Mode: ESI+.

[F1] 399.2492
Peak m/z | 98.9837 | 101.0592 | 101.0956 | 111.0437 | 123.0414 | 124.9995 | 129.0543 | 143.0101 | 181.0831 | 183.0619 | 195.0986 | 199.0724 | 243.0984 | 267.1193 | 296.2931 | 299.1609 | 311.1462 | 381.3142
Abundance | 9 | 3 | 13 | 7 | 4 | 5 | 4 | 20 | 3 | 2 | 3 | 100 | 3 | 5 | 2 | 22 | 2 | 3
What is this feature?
[M+H]+ of C18H39O7P. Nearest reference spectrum Tri(butoxyethyl)phosphate, CCCCOCCOP(=O)(OCCOCCCC)OCCOCCCC; the fit is partial, so an isomer is as likely. Compound class: Organic acids and derivatives / Organic phosphoric acids and derivatives. Elutes at 13.3 min.
Peak formulas, by exact mass: 98.9837 H4O4P+ | 101.0956 C6H13O+ | 124.9995 C2H6O4P+ | 143.0101 C2H8O5P+ | 199.0724 C6H16O5P+ | 243.0984 C8H20O6P+ | 299.1609 C12H28O6P+

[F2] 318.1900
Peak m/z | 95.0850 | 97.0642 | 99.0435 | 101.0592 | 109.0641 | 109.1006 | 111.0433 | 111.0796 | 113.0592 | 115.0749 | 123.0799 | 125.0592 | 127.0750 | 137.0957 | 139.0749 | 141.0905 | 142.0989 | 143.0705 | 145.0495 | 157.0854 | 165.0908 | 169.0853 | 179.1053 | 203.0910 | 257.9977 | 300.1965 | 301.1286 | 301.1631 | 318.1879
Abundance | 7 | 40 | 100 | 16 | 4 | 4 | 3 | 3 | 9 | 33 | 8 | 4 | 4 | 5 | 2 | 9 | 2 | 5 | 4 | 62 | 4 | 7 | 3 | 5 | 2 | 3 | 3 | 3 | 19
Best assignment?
Ion formula C15H28NO6+; adduct and structure open. Confidence 0.99. Elutes at 13.4 min.
Peak formulas, by exact mass: 95.0850 C7H11+ | 97.0642 C6H9O+ | 99.0435 C5H7O2+ | 101.0592 C5H9O2+ | 109.1006 C8H13+ | 113.0592 C6H9O2+ | 115.0749 C6H11O2+ | 123.0799 C8H11O+ | 137.0957 C9H13O+ | 141.0905 C8H13O2+ | 143.0705 C7H11O3+ | 145.0495 C6H9O4+ | 157.0854 C8H13O3+ | 169.0853 C9H13O3+ | 203.0910 C9H15O5+ | 318.1879 C15H28NO6+ (precursor)

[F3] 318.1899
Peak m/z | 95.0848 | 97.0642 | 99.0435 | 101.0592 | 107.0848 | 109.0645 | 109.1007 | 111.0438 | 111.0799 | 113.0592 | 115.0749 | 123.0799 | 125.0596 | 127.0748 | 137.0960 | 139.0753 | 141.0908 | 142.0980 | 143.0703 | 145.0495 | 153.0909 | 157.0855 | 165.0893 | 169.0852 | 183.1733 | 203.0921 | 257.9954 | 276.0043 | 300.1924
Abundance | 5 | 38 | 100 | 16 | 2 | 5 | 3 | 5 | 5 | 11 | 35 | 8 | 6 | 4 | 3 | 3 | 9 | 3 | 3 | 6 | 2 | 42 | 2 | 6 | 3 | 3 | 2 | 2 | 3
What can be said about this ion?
C15H28NO6+; most likely C15H24O6 as [M+NH4]+. No structure assigned. Confidence 0.93. Elutes at 13.5 min.
Peak formulas, by exact mass: 95.0848 C7H11+ | 97.0642 C6H9O+ | 99.0435 C5H7O2+ | 101.0592 C5H9O2+ | 109.0645 C7H9O+ | 111.0438 C6H7O2+ | 111.0799 C7H11O+ | 113.0592 C6H9O2+ | 115.0749 C6H11O2+ | 123.0799 C8H11O+ | 125.0596 C7H9O2+ | 141.0908 C8H13O2+ | 145.0495 C6H9O4+ | 157.0855 C8H13O3+ | 169.0852 C9H13O3+

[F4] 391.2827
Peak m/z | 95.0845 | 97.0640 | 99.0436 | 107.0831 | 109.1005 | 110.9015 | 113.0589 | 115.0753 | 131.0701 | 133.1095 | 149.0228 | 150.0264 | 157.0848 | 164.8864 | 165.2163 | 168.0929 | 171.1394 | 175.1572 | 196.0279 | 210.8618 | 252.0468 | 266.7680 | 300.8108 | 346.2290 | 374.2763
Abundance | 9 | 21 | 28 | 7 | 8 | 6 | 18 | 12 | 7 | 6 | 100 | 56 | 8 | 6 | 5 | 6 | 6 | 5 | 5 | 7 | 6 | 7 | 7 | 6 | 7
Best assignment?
Ion formula C24H39O4+; adduct and structure open. Confidence 0.97. Elutes at 13.7 min.
Peak formulas, by exact mass: 95.0845 C7H11+ | 97.0640 C6H9O+ | 99.0436 C5H7O2+ | 109.1005 C8H13+ | 113.0589 C6H9O2+ | 115.0753 C6H11O2+ | 131.0701 C6H11O3+ | 149.0228 C8H5O3+ | 157.0848 C8H13O3+

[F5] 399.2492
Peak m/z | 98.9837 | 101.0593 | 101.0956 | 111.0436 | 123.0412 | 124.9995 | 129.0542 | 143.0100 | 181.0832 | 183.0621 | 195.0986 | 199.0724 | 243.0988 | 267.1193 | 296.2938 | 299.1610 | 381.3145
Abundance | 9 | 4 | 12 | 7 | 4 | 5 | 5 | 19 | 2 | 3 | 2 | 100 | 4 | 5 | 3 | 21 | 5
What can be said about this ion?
[M+H]+ of C18H39O7P. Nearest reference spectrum Tri(butoxyethyl)phosphate, CCCCOCCOP(=O)(OCCOCCCC)OCCOCCCC; the fit is partial, so an isomer is as likely. Elutes at 13.8 min.
Peak formulas, by exact mass: 98.9837 H4O4P+ | 101.0956 C6H13O+ | 124.9995 C2H6O4P+ | 143.0100 C2H8O5P+ | 199.0724 C6H16O5P+ | 243.0988 C8H20O6P+ | 299.1610 C12H28O6P+

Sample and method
Organism or sample type: Homo sapiens
Instrument: LTQ Velos ETD
This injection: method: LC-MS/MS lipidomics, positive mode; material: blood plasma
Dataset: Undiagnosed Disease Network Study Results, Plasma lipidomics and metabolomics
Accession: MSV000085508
